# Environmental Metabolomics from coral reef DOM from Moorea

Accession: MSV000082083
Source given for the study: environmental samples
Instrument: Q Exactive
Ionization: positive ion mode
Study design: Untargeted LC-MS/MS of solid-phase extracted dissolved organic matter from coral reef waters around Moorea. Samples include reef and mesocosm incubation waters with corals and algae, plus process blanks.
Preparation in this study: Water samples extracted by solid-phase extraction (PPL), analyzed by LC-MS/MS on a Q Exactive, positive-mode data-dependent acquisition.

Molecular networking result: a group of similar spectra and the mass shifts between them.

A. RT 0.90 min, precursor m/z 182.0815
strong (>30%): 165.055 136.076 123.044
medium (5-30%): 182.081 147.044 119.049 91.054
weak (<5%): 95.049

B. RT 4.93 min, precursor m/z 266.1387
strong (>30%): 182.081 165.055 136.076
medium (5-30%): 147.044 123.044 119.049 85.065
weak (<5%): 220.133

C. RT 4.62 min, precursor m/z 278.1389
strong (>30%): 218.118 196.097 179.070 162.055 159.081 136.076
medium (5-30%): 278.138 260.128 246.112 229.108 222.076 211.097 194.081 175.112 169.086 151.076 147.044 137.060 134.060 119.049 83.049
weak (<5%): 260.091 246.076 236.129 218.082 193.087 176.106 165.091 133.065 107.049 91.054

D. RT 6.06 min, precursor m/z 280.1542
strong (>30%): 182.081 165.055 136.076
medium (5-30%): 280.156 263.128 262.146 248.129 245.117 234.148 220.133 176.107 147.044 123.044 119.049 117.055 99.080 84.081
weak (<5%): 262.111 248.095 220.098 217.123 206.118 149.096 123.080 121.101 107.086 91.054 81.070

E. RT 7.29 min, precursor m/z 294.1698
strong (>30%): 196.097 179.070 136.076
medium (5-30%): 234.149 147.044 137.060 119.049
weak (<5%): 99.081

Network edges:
E - D: 14.016 (+CH2)
D - B: 14.016 (+CH2)
E - C: 16.031 (+CH4)
B - A: 84.057 (+C5H8O)

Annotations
D: C15H21NO4, [M+H]+: CCCCCC(=O)NC(Cc1ccc(O)cc1)C(=O)O or an isomer (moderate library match).
E: The ion is C16H24NO4+. Likely class: Carboxylic acids and derivatives.
B: The ion is C14H20NO4+. Likely class: Carboxylic acids and derivatives.
C: The ion is C15H20NO4+. Likely class: Carboxylic acids and derivatives.
A: [M+H]+ of Tyrosine (C9H11NO3); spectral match. NC(Cc1ccc(O)cc1)C(=O)O. (Carboxylic acids and derivatives)
